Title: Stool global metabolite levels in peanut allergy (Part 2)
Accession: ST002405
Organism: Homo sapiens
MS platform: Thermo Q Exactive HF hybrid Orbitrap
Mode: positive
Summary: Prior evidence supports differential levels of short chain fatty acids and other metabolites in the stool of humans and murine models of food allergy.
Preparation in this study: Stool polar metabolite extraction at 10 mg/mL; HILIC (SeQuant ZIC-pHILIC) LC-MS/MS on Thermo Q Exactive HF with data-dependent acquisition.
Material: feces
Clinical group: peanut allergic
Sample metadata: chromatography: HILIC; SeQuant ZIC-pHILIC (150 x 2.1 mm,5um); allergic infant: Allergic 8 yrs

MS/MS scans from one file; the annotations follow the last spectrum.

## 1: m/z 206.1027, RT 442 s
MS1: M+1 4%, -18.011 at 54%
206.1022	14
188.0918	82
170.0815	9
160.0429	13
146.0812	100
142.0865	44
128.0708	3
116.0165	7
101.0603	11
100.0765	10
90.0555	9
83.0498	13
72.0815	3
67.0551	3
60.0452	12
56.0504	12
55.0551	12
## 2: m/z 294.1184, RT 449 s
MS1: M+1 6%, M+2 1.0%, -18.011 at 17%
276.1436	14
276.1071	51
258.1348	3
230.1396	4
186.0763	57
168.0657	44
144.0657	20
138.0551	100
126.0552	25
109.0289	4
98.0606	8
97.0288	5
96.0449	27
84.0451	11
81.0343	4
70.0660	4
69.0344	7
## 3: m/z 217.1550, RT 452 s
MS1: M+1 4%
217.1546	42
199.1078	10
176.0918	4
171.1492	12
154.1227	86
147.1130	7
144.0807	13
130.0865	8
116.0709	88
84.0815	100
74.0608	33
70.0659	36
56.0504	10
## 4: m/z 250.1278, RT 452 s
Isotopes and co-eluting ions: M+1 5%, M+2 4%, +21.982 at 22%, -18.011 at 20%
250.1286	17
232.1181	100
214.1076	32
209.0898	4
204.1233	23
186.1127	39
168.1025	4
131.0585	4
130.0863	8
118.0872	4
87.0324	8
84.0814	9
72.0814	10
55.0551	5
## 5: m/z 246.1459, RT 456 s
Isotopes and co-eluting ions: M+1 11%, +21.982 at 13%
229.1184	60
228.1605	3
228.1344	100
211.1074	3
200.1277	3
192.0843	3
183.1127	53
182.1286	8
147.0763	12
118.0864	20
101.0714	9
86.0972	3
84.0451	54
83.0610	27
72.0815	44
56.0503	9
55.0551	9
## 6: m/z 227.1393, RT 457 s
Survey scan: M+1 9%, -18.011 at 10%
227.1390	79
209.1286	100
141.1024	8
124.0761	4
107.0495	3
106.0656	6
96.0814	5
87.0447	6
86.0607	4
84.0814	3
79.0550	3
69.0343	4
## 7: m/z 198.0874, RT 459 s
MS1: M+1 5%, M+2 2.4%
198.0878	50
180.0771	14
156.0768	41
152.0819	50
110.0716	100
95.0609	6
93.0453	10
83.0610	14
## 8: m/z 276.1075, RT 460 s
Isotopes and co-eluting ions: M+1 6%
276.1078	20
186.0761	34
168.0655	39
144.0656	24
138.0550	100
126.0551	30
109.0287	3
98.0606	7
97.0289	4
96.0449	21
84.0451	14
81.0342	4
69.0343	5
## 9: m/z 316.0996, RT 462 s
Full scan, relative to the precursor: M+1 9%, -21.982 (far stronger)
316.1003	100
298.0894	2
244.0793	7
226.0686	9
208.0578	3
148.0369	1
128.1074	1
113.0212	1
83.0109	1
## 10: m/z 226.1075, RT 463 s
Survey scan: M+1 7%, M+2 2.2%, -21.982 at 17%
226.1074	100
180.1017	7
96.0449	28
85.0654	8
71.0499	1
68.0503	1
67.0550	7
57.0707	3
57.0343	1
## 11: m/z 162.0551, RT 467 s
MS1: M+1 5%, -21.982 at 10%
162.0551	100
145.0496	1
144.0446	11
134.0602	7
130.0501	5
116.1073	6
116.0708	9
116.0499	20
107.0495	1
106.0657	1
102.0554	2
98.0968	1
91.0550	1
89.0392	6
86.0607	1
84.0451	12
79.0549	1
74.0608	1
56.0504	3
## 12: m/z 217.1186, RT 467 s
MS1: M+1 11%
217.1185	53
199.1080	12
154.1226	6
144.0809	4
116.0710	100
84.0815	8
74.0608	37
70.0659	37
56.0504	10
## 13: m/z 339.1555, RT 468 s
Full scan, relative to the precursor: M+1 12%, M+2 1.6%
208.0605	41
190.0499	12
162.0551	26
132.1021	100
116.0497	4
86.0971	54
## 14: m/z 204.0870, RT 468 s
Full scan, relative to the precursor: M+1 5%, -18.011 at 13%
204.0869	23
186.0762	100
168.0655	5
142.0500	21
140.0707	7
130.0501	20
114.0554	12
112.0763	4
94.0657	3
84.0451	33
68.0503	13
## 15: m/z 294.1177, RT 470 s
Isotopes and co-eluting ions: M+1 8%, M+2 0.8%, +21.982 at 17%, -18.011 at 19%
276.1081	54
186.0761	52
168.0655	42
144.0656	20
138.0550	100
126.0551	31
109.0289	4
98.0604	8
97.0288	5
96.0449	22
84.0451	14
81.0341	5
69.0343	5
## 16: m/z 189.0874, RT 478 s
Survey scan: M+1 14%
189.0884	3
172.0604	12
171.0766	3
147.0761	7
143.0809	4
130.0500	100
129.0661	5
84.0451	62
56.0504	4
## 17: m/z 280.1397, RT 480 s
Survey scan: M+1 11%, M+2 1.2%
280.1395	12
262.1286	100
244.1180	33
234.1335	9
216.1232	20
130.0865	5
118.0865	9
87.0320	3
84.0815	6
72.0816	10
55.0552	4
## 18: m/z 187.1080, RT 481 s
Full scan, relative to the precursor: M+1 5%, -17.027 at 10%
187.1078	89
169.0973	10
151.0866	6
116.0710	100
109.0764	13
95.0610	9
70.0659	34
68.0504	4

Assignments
1 (206.1027): Level 3: related to the [M+H]+ ion of Alaremycin 2, CC(=O)NC(C)C(=O)CCC(=O)O, with +H2O (+18.0106 Da). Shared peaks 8, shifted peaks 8. Ion formula C8H16NO5+. The formula is firmer than the structure.
Fragment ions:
  m/z 206.1022 C8H16NO5+ precursor
  m/z 188.0918 C8H14NO4+ (loss of H2O)
  m/z 170.0815 C8H12NO3+ (loss of 2 H2O)
  m/z 146.0812 C6H12NO3+ (loss of C2H4O2)
  m/z 142.0865 C7H12NO2+ (loss of CH2O2 + H2O)
  m/z 128.0708 C6H10NO2+ (loss of C2H6O3)
  m/z 101.0603 C5H9O2+
  m/z 100.0765 C5H10NO+
  m/z 90.0555 C3H8NO2+
  m/z 83.0498 C5H7O+
  m/z 67.0551 C5H7+
  m/z 60.0452 C2H6NO+
  m/z 56.0504 C3H6N+
  m/z 55.0551 C4H7+
2 (294.1184): [M+H]+ of N-Acetylmuramic Acid (C11H19NO8); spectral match. CC(=O)NC1C(O)OC(CO)C(O)C1OC(C)C(=O)O. Belongs to Organic oxygen compounds / Organooxygen compounds.
Fragment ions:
  m/z 276.1071 C11H18NO7+ (loss of H2O)
  m/z 186.0763 C8H12NO4+
  m/z 168.0657 C8H10NO3+
  m/z 144.0657 C6H10NO3+
  m/z 138.0551 C7H8NO2+
  m/z 126.0552 C6H8NO2+
  m/z 109.0289 C6H5O2+
  m/z 98.0606 C5H8NO+
  m/z 97.0288 C5H5O2+
  m/z 96.0449 C5H6NO+
  m/z 84.0451 C4H6NO+
  m/z 81.0343 C5H5O+
3 (217.1550): Likely formula C10H20N2O3 ([M+H]+, ion C10H21N2O3+). Class: Carboxylic acids and derivatives.
Fragment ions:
  m/z 217.1546 C10H21N2O3+ precursor
  m/z 171.1492 C9H19N2O+ (loss of CH2O2)
  m/z 154.1227 C9H16NO+ (loss of CH5NO2)
  m/z 147.1130 C6H15N2O2+ (loss of C4H6O)
  m/z 130.0865 C6H12NO2+ (loss of C4H9NO)
  m/z 116.0709 C5H10NO2+
  m/z 84.0815 C5H10N+
  m/z 74.0608 C3H8NO+
  m/z 70.0659 C4H8N+
  m/z 56.0504 C3H6N+
4 (250.1278): Likely formula C10H19NO6 ([M+H]+, ion C10H20NO6+). Class: Carboxylic acids and derivatives.
Ranked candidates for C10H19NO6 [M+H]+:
  CC(C)C(NCC1(O)OCC(O)C1O)C(=O)O (in silico) (0.14)
  CC(C)C(NCC(=O)C(O)C(O)CO)C(=O)O (0.13)
  O=C(O)CCCCNCC1(O)OCC(O)C1O (0.04)
  none of these (0.69)
Fragment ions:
  m/z 250.1286 C10H20NO6+ precursor
  m/z 232.1181 C10H18NO5+ (loss of H2O)
  m/z 214.1076 C10H16NO4+ (loss of 2 H2O)
  m/z 204.1233 C9H18NO4+ (loss of CH2O2)
  m/z 186.1127 C9H16NO3+ (loss of CH2O2 + H2O)
  m/z 168.1025 C9H14NO2+ (loss of CH6O4)
  m/z 130.0863 C6H12NO2+
  m/z 118.0872 C5H12NO2+
  m/z 84.0814 C5H10N+
  m/z 72.0814 C4H10N+
  m/z 55.0551 C4H7+
5 (246.1459): Likely formula C10H19N3O4 ([M+H]+, ion C10H20N3O4+). Class: Carboxylic acids and derivatives.
Ranked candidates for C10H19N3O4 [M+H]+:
  Glutaminyl-Valine, CC(C)C(NC(=O)C(N)CCC(N)=O)C(=O)O (0.45)
  none of these (0.55)
Fragment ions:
  m/z 229.1184 C10H17N2O4+ (loss of NH3)
  m/z 228.1344 C10H18N3O3+ (loss of H2O)
  m/z 183.1127 C9H15N2O2+ (loss of CH5NO2)
  m/z 182.1286 C9H16N3O+ (loss of CH2O2 + H2O)
  m/z 147.0763 C5H11N2O3+ (loss of C5H9NO)
  m/z 118.0864 C5H12NO2+
  m/z 101.0714 C4H9N2O+
  m/z 84.0451 C4H6NO+
  m/z 83.0610 C4H7N2+
  m/z 72.0815 C4H10N+
  m/z 56.0503 C3H6N+
  m/z 55.0551 C4H7+
6 (227.1393): Likely formula C11H18N2O3 ([M+H]+, ion C11H19N2O3+). Class: Carboxylic acids and derivatives.
Fragment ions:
  m/z 227.1390 C11H19N2O3+ precursor
  m/z 209.1286 C11H17N2O2+ (loss of H2O)
  m/z 141.1024 C7H13N2O+ (loss of C4H6O2)
  m/z 106.0656 C7H8N+
  m/z 96.0814 C6H10N+
  m/z 87.0447 C4H7O2+
7 (198.0874): Putatively N-Acetylhistidine (C8H11N3O3, [M+H]+): CC(=O)NC(Cc1cnc[nH]1)C(=O)O. Belongs to Organic acids and derivatives > Carboxylic acids and derivatives.
Fragment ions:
  m/z 198.0878 C8H12N3O3+ precursor
  m/z 180.0771 C8H10N3O2+ (loss of H2O)
  m/z 156.0768 C6H10N3O2+ (loss of C2H2O)
  m/z 152.0819 C7H10N3O+ (loss of CH2O2)
  m/z 110.0716 C5H8N3+ histidine immonium
  m/z 95.0609 C5H7N2+
  m/z 93.0453 C5H5N2+
  m/z 83.0610 C4H7N2+ from *Cc1cnc[nH]1
8 (276.1075): Ion formula C11H18NO7+; adduct and structure open. Class: Organooxygen compounds.
Fragment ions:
  m/z 276.1078 C11H18NO7+ precursor
  m/z 186.0761 C8H12NO4+ (loss of C3H6O3)
  m/z 168.0655 C8H10NO3+
  m/z 144.0656 C6H10NO3+
  m/z 138.0550 C7H8NO2+
  m/z 126.0551 C6H8NO2+
  m/z 98.0606 C5H8NO+
  m/z 97.0289 C5H5O2+
  m/z 96.0449 C5H6NO+
  m/z 84.0451 C4H6NO+
  m/z 81.0342 C5H5O+
  m/z 69.0343 C4H5O+
9 (316.0996): [M+Na]+ of N-Acetylmuramic Acid (C11H19NO8); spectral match. CC(=O)NC1C(O)OC(CO)C(O)C1OC(C)C(=O)O. Class: Organooxygen compounds.
Fragment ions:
  m/z 316.1003 C11H19NNaO8+ precursor
  m/z 298.0894 C11H17NNaO7+ (loss of H2O)
  m/z 244.0793 C8H15NNaO6+ (loss of C3H4O2)
  m/z 226.0686 C8H13NNaO5+ (loss of C3H6O3)
  m/z 208.0578 C8H11NNaO4+
  m/z 148.0369 C6H7NNaO2+
  m/z 113.0212 C3H6NaO3+
  m/z 83.0109 C2H4NaO2+
10 (226.1075): Ion formula C11H16NO4+; adduct and structure open.
Ranked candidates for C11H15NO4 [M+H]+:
  O=C(O)C1CCCN1Cc1ccc(CO)o1 (0.11)
  none of these (0.89)
Fragment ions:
  m/z 226.1074 C11H16NO4+ precursor
  m/z 180.1017 C10H14NO2+ (loss of CH2O2)
  m/z 96.0449 C5H6NO+
  m/z 85.0654 C5H9O+
  m/z 71.0499 C4H7O+
  m/z 68.0503 C4H6N+
  m/z 67.0550 C5H7+
  m/z 57.0707 C4H9+
11 (162.0551): Ion formula C9H8NO2+; adduct and structure open.
Fragment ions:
  m/z 162.0551 C9H8NO2+ precursor
  m/z 144.0446 C9H6NO+ (loss of H2O)
  m/z 134.0602 C8H8NO+ (loss of CO)
  m/z 116.0499 C8H6N+ (loss of CH2O2)
  m/z 107.0495 C7H7O+ (loss of C2HNO)
  m/z 106.0657 C7H8N+ (loss of C2O2)
  m/z 89.0392 C7H5+ (loss of C2H3NO2)
  m/z 79.0549 C6H7+ (loss of C3HNO2)
12 (217.1186): Level 2: H-thr-pro-oh | C9H16N2O4 | [M+H]+ | C(N)(C(=O)N1CCCC1C(=O)O)C(C)O. (Carboxylic acids and derivatives).
Fragment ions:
  m/z 217.1185 C9H17N2O4+ precursor
  m/z 199.1080 C9H15N2O3+ (loss of H2O)
  m/z 116.0710 C5H10NO2+ from *N1CCCC1C(=O)O
  m/z 84.0815 C5H10N+
  m/z 74.0608 C3H8NO+
  m/z 70.0659 C4H8N+ pyrrolinium (proline/pyrrolidine immonium)
  m/z 56.0504 C3H6N+
13 (339.1555): Best ion formula, uncertain: C16H23N2O6+. Class: Carboxylic acids and derivatives.
Fragment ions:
  m/z 208.0605 C10H10NO4+
  m/z 190.0499 C10H8NO3+
  m/z 162.0551 C9H8NO2+
  m/z 132.1021 C6H14NO2+
  m/z 86.0971 C5H12N+
14 (204.0870): Ion formula C8H14NO5+; adduct and structure open. Class: Carboxylic acids and derivatives.
Fragment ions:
  m/z 204.0869 C8H14NO5+ precursor
  m/z 186.0762 C8H12NO4+ (loss of H2O)
  m/z 168.0655 C8H10NO3+ (loss of 2 H2O)
  m/z 142.0500 C6H8NO3+ (loss of C2H6O2)
  m/z 140.0707 C7H10NO2+ (loss of CH2O2 + H2O)
  m/z 130.0501 C5H8NO3+ (loss of C3H6O2)
  m/z 114.0554 C5H8NO2+ (loss of C3H6O3)
  m/z 84.0451 C4H6NO+
  m/z 68.0503 C4H6N+
15 (294.1177): Level 2: N-Acetylmuramic Acid | C11H19NO8 | [M+H]+ | CC(=O)NC1C(O)OC(CO)C(O)C1OC(C)C(=O)O. Class: Organic oxygen compounds / Organooxygen compounds.
Fragment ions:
  m/z 276.1081 C11H18NO7+ (loss of H2O)
  m/z 186.0761 C8H12NO4+
  m/z 168.0655 C8H10NO3+
  m/z 144.0656 C6H10NO3+
  m/z 138.0550 C7H8NO2+
  m/z 126.0551 C6H8NO2+
  m/z 109.0289 C6H5O2+
  m/z 98.0604 C5H8NO+
  m/z 97.0288 C5H5O2+
  m/z 96.0449 C5H6NO+
  m/z 84.0451 C4H6NO+
  m/z 81.0341 C5H5O+
16 (189.0874): Neutral formula C7H12N2O4 ([M+H]+); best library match Aceglutamide, SMILES O=C(C)NC(CCC(N)=O)C(=O)O. Class: Organic acids and derivatives / Carboxylic acids and derivatives.
Fragment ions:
  m/z 189.0884 C7H13N2O4+ precursor
  m/z 172.0604 C7H10NO4+ (loss of NH3)
  m/z 171.0766 C7H11N2O3+ (loss of H2O)
  m/z 147.0761 C5H11N2O3+ (loss of C2H2O)
  m/z 143.0809 C6H11N2O2+ (loss of CH2O2)
  m/z 130.0500 C5H8NO3+ (loss of C2H5NO)
  m/z 129.0661 C5H9N2O2+ (loss of C2H4O2)
  m/z 84.0451 C4H6NO+
17 (280.1397): Likely formula C11H21NO7 ([M+H]+, ion C11H22NO7+). Class: Carboxylic acids and derivatives.
Ranked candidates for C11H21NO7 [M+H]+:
  N-(1-Deoxy-1-fructosyl)valine, CC(C)C(NCC1(O)OC(CO)C(O)C1O)C(=O)O (0.15)
  CC(C)C(NCC(=O)C(O)C(O)C(O)CO)C(=O)O (0.08)
  N-(1-deoxy-fructopyranos-1-yl)-valine betaine, CC(C)C(NCC1(O)OCC(O)C(O)C1O)C(=O)O (0.07)
  none of these (0.70)
Fragment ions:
  m/z 280.1395 C11H22NO7+ precursor
  m/z 262.1286 C11H20NO6+ (loss of H2O)
  m/z 244.1180 C11H18NO5+ (loss of 2 H2O)
  m/z 234.1335 C10H20NO5+ (loss of CH2O2)
  m/z 216.1232 C10H18NO4+ (loss of CH2O2 + H2O)
  m/z 130.0865 C6H12NO2+
  m/z 118.0865 C5H12NO2+
  m/z 84.0815 C5H10N+
  m/z 72.0816 C4H10N+
18 (187.1080): Likely formula C8H14N2O3 ([M+H]+, ion C8H15N2O3+). Class: Carboxylic acids and derivatives.
Ranked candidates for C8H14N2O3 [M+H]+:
  Alanyl-proline, CC(N)C(=O)N1CCCC1C(=O)O (0.41)
  1-[2-(methylamino)acetyl]pyrrolidine-2-carboxylic acid, CNCC(=O)N1CCCC1C(=O)O (0.19)
  none of these (0.40)
Fragment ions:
  m/z 187.1078 C8H15N2O3+ precursor
  m/z 169.0973 C8H13N2O2+ (loss of H2O)
  m/z 151.0866 C8H11N2O+ (loss of 2 H2O)
  m/z 116.0710 C5H10NO2+ (loss of C3H5NO)
  m/z 109.0764 C6H9N2+ (loss of C2H6O3)
  m/z 95.0610 C5H7N2+ (loss of C3H8O3)
  m/z 70.0659 C4H8N+
